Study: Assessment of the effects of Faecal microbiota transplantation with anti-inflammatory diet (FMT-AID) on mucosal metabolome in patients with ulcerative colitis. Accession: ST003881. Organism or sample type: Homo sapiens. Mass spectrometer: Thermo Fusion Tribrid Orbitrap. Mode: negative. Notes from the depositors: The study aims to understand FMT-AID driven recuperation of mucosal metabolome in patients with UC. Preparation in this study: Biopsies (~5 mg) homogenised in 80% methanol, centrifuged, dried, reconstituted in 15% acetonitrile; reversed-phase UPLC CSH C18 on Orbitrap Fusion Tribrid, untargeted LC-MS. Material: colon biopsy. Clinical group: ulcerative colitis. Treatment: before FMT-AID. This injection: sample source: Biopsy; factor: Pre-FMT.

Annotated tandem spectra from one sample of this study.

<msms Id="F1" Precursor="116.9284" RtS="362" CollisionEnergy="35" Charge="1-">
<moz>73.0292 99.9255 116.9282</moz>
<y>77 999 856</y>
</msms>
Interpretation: No confident match or formula.

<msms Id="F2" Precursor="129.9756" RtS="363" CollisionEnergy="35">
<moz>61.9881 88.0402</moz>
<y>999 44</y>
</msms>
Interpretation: Not annotated.

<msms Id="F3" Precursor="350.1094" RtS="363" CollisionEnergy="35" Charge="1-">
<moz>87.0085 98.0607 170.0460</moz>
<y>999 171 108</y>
<ann>"C3H3O3-" "C5H8NO-" "C7H8NO4-"</ann>
</msms>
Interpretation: Ion C13H20NO10-, likely [M-H]- of C13H21NO10; structure open. Confidence 0.94.
Structure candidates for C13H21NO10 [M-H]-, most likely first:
N-Acetyl-9-O-acetylneuraminic acid, CC(=O)NC1C(O)CC(O)(C(=O)O)OC1C(O)C(O)COC(C)=O, p=47%
7-O-Acetyl-N-acetylneuraminic acid, CC(=O)NC1C(O)CC(O)(C(=O)O)OC1C(OC(C)=O)C(O)CO, p=10%
CC(=O)NC(C(O)CC(=O)C(=O)O)C(O)C(O)C(O)COC(C)=O, p=5%
CC(=O)NC1C(O)CC(O)(C(=O)O)OC1C(O)C(CO)OC(C)=O, p=4%
CC(=O)NC1C(OC(C)=O)CC(O)(C(=O)O)OC1C(O)C(O)CO, p=3%
something else, p=31%

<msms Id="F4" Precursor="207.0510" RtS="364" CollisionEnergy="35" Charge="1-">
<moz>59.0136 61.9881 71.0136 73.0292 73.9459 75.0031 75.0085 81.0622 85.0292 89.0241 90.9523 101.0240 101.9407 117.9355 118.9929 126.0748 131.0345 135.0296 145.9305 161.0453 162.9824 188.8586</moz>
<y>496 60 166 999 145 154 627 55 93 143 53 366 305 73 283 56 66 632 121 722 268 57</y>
<ann>"C2H3O2-" "" "C3H3O2-" "C3H5O2-" "" "" "C2H3O3-" "" "C4H5O2-" "C3H5O3-" "" "C4H5O3-" "" "" "" "" "C5H7O4- (C2H4O3 lost)" "C4H7O5- (C3H4O2 lost)" "" "C6H9O5- (CH2O2 lost)" "" ""</ann>
</msms>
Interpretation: The ion is C7H11O7-. Confidence 0.99.

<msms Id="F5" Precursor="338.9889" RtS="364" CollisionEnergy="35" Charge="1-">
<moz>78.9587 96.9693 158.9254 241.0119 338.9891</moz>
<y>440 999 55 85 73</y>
<ann>"O3P-" "H2O4P-" "" "C6H10O8P- (H3PO4 lost)" "precursor"</ann>
</msms>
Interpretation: Ion C6H13O12P2-, likely [M-H]- of C6H14O12P2; structure open. Confidence 0.99.
Structure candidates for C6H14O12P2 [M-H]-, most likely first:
Fosfructose, O=P(O)(O)OCC1OC(O)(COP(=O)(O)O)C(O)C1O, p=30%
1,6-di-O-phosphono-fructose, O=C(COP(=O)(O)O)C(O)C(O)C(O)COP(=O)(O)O, p=14%
Fructose 2,6-bisphosphate, O=P(O)(O)OCC1OC(CO)(OP(=O)(O)O)C(O)C1O, p=13%
something else, p=43%

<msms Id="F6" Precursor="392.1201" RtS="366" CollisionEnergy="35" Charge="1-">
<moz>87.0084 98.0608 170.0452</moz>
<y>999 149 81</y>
<ann>"C3H3O3-" "C5H8NO-" "C7H8NO4-"</ann>
</msms>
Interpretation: Ion C15H22NO11-, likely [M-H]- of C15H23NO11; structure open. Class: Organooxygen compounds. Confidence 0.92.
Structure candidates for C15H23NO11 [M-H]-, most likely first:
CC(=O)NC1C(O)CC(O)(C(=O)O)OC1C(O)C(COC(C)=O)OC(C)=O, p=18%
CC(=O)NC1C(O)CC(O)(C(=O)O)OC1C(OC(C)=O)C(O)COC(C)=O, p=12%
CC(=O)NC(C(O)CC(=O)C(=O)O)C(O)C(OC(C)=O)C(O)COC(C)=O, p=3%
something else, p=67%

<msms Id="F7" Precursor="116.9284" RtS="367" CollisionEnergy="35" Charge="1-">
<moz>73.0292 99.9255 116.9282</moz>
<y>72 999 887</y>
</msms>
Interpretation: Unknown.

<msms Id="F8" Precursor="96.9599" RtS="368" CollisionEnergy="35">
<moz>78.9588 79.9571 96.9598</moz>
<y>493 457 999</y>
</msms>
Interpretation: No annotation.

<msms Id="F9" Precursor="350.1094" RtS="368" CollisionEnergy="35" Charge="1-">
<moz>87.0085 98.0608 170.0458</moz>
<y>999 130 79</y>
<ann>"C3H3O3-" "C5H8NO-" "C7H8NO4-"</ann>
</msms>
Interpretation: Ion C13H20NO10-, likely [M-H]- of C13H21NO10; structure open. Confidence 0.94.
Structure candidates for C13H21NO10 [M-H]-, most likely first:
N-Acetyl-9-O-acetylneuraminic acid, CC(=O)NC1C(O)CC(O)(C(=O)O)OC1C(O)C(O)COC(C)=O, p=47%
7-O-Acetyl-N-acetylneuraminic acid, CC(=O)NC1C(O)CC(O)(C(=O)O)OC1C(OC(C)=O)C(O)CO, p=10%
CC(=O)NC(C(O)CC(=O)C(=O)O)C(O)C(O)C(O)COC(C)=O, p=5%
CC(=O)NC1C(O)CC(O)(C(=O)O)OC1C(O)C(CO)OC(C)=O, p=4%
CC(=O)NC1C(OC(C)=O)CC(O)(C(=O)O)OC1C(O)C(O)CO, p=3%
something else, p=31%

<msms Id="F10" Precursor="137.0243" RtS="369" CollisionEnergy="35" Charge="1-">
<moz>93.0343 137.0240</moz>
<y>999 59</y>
<ann>"C6H5O- (CO2 lost)" "precursor"</ann>
</msms>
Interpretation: Ion C7H5O3-, likely [M-H]- of C7H6O3; structure open. Confidence 0.91.
Structure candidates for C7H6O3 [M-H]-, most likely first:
Salicylic acid, O=C(O)c1ccccc1O, p=27%
4-Hydroxybenzoic acid, O=C(O)c1ccc(O)cc1, p=13%
5-oxocyclohexa-1,3-diene-1-carboxylic acid, O=C1C=CC=C(C(=O)O)C1, p=4%
something else, p=56%

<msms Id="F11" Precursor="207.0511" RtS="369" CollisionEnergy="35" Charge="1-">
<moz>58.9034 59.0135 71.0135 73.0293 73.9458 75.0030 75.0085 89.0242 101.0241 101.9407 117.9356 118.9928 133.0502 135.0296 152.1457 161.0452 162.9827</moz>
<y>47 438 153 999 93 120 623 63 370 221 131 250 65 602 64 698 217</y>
<ann>"" "C2H3O2-" "C3H3O2-" "C3H5O2-" "" "" "C2H3O3-" "C3H5O3-" "C4H5O3-" "" "" "" "C5H9O4- (C2H2O3 lost)" "C4H7O5- (C3H4O2 lost)" "" "C6H9O5- (CH2O2 lost)" ""</ann>
</msms>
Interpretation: The ion is C7H11O7-. Confidence 0.99.

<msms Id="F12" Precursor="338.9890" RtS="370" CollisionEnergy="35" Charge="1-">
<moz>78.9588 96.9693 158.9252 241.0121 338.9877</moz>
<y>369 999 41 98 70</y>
<ann>"O3P-" "H2O4P-" "" "C6H10O8P- (H3PO4 lost)" "precursor"</ann>
</msms>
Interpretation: Ion C6H13O12P2-, likely [M-H]- of C6H14O12P2; structure open. Confidence 0.99.
Structure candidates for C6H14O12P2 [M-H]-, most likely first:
Fosfructose, O=P(O)(O)OCC1OC(O)(COP(=O)(O)O)C(O)C1O, p=30%
1,6-di-O-phosphono-fructose, O=C(COP(=O)(O)O)C(O)C(O)C(O)COP(=O)(O)O, p=14%
Fructose 2,6-bisphosphate, O=P(O)(O)OCC1OC(CO)(OP(=O)(O)O)C(O)C1O, p=13%
something else, p=43%

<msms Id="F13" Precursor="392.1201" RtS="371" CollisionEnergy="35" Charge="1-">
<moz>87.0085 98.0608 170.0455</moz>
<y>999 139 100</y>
<ann>"C3H3O3-" "C5H8NO-" "C7H8NO4-"</ann>
</msms>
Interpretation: Ion C15H22NO11-, likely [M-H]- of C15H23NO11; structure open. Confidence 0.92.
Structure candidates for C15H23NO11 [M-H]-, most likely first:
CC(=O)NC1C(O)CC(O)(C(=O)O)OC1C(O)C(COC(C)=O)OC(C)=O, p=18%
CC(=O)NC1C(O)CC(O)(C(=O)O)OC1C(OC(C)=O)C(O)COC(C)=O, p=12%
CC(=O)NC(C(O)CC(=O)C(=O)O)C(O)C(OC(C)=O)C(O)COC(C)=O, p=3%
something else, p=67%

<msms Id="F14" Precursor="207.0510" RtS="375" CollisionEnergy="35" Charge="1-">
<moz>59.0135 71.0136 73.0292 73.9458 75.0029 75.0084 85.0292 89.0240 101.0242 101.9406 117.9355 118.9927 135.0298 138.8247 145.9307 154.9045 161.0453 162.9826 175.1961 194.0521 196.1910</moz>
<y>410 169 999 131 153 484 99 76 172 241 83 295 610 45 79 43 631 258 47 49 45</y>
<ann>"C2H3O2-" "C3H3O2-" "C3H5O2-" "" "" "C2H3O3-" "C4H5O2-" "C3H5O3-" "C4H5O3-" "" "" "" "C4H7O5- (C3H4O2 lost)" "" "" "" "C6H9O5- (CH2O2 lost)" "" "" "" ""</ann>
</msms>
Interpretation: The ion is C7H11O7-. Confidence 0.99.

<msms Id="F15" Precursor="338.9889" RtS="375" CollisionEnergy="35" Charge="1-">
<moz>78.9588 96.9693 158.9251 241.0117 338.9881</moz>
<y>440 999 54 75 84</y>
<ann>"O3P-" "H2O4P-" "" "C6H10O8P- (H3PO4 lost)" "precursor"</ann>
</msms>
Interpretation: Ion C6H13O12P2-, likely [M-H]- of C6H14O12P2; structure open. Class: Organooxygen compounds. Confidence 0.99.
Structure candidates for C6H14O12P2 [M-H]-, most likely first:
Fosfructose, O=P(O)(O)OCC1OC(O)(COP(=O)(O)O)C(O)C1O, p=30%
1,6-di-O-phosphono-fructose, O=C(COP(=O)(O)O)C(O)C(O)C(O)COP(=O)(O)O, p=14%
Fructose 2,6-bisphosphate, O=P(O)(O)OCC1OC(CO)(OP(=O)(O)O)C(O)C1O, p=13%
something else, p=43%

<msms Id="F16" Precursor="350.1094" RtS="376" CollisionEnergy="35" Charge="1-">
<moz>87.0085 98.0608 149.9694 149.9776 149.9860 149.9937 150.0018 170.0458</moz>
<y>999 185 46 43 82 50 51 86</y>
<ann>"C3H3O3-" "C5H8NO-" "" "" "" "" "" "C7H8NO4-"</ann>
</msms>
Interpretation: Ion C13H20NO10-, likely [M-H]- of C13H21NO10; structure open. Confidence 0.96.
Structure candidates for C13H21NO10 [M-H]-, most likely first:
N-Acetyl-9-O-acetylneuraminic acid, CC(=O)NC1C(O)CC(O)(C(=O)O)OC1C(O)C(O)COC(C)=O, p=49%
7-O-Acetyl-N-acetylneuraminic acid, CC(=O)NC1C(O)CC(O)(C(=O)O)OC1C(OC(C)=O)C(O)CO, p=14%
CC(=O)NC1C(O)CC(O)(C(=O)O)OC1C(O)C(CO)OC(C)=O, p=5%
CC(=O)NC1C(OC(C)=O)CC(O)(C(=O)O)OC1C(O)C(O)CO, p=4%
something else, p=28%

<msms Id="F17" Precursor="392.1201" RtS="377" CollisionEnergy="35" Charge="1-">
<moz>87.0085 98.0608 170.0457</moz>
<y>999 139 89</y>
<ann>"C3H3O3-" "C5H8NO-" "C7H8NO4-"</ann>
</msms>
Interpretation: Ion C15H22NO11-, likely [M-H]- of C15H23NO11; structure open. Confidence 0.92.
Structure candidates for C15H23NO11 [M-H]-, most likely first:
CC(=O)NC1C(O)CC(O)(C(=O)O)OC1C(O)C(COC(C)=O)OC(C)=O, p=18%
CC(=O)NC1C(O)CC(O)(C(=O)O)OC1C(OC(C)=O)C(O)COC(C)=O, p=12%
CC(=O)NC(C(O)CC(=O)C(=O)O)C(O)C(OC(C)=O)C(O)COC(C)=O, p=3%
something else, p=67%

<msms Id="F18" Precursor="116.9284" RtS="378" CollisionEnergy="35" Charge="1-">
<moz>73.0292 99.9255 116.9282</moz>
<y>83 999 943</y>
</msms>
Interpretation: No annotation.

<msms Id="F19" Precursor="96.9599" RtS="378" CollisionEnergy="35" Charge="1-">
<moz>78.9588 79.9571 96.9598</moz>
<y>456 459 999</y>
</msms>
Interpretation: The ion is HO4S-. May be an in-source fragment. Confidence 0.95.

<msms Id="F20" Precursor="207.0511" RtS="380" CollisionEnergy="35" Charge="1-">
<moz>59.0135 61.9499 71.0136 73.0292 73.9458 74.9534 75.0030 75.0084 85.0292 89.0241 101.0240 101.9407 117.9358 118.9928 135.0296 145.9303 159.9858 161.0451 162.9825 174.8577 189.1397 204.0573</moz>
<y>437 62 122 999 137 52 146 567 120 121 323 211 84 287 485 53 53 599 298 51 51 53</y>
<ann>"C2H3O2-" "" "C3H3O2-" "C3H5O2-" "" "" "" "C2H3O3-" "C4H5O2-" "C3H5O3-" "C4H5O3-" "" "" "" "C4H7O5- (C3H4O2 lost)" "" "" "C6H9O5- (CH2O2 lost)" "" "" "" ""</ann>
</msms>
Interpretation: The ion is C7H11O7-. Confidence 0.99.

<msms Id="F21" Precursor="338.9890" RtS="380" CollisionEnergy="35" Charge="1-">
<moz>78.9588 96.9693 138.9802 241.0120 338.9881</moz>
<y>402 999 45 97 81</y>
<ann>"O3P-" "H2O4P-" "C2H4O5P-" "C6H10O8P- (H3PO4 lost)" "precursor"</ann>
</msms>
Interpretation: Ion C6H13O12P2-, likely [M-H]- of C6H14O12P2; structure open. Class: Organooxygen compounds. Confidence 0.99.
Structure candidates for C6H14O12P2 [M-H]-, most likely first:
Fosfructose, O=P(O)(O)OCC1OC(O)(COP(=O)(O)O)C(O)C1O, p=30%
1,6-di-O-phosphono-fructose, O=C(COP(=O)(O)O)C(O)C(O)C(O)COP(=O)(O)O, p=14%
Fructose 2,6-bisphosphate, O=P(O)(O)OCC1OC(CO)(OP(=O)(O)O)C(O)C1O, p=13%
something else, p=43%

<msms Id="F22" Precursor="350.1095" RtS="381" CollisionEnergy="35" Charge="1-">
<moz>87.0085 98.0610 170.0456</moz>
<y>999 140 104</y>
<ann>"C3H3O3-" "C5H8NO-" "C7H8NO4-"</ann>
</msms>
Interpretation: Ion C13H20NO10-, likely [M-H]- of C13H21NO10; structure open. Confidence 0.95.
Structure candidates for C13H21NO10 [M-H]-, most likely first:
N-Acetyl-9-O-acetylneuraminic acid, CC(=O)NC1C(O)CC(O)(C(=O)O)OC1C(O)C(O)COC(C)=O, p=47%
7-O-Acetyl-N-acetylneuraminic acid, CC(=O)NC1C(O)CC(O)(C(=O)O)OC1C(OC(C)=O)C(O)CO, p=10%
CC(=O)NC(C(O)CC(=O)C(=O)O)C(O)C(O)C(O)COC(C)=O, p=5%
CC(=O)NC1C(O)CC(O)(C(=O)O)OC1C(O)C(CO)OC(C)=O, p=4%
CC(=O)NC1C(OC(C)=O)CC(O)(C(=O)O)OC1C(O)C(O)CO, p=3%
something else, p=31%

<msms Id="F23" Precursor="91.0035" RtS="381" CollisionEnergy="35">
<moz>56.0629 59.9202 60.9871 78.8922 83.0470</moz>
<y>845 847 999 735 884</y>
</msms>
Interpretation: Unknown.

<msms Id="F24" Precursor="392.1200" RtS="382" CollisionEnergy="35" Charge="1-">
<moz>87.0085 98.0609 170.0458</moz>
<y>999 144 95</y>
<ann>"C3H3O3-" "C5H8NO-" "C7H8NO4-"</ann>
</msms>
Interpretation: Ion C15H22NO11-, likely [M-H]- of C15H23NO11; structure open. Class: Organooxygen compounds. Confidence 0.92.
Structure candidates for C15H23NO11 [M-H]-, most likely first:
CC(=O)NC1C(O)CC(O)(C(=O)O)OC1C(O)C(COC(C)=O)OC(C)=O, p=18%
CC(=O)NC1C(O)CC(O)(C(=O)O)OC1C(OC(C)=O)C(O)COC(C)=O, p=12%
CC(=O)NC(C(O)CC(=O)C(=O)O)C(O)C(OC(C)=O)C(O)COC(C)=O, p=3%
something else, p=67%

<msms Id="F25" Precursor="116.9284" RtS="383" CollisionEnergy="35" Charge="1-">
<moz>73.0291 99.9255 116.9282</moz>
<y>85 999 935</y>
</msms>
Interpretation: No confident match or formula.
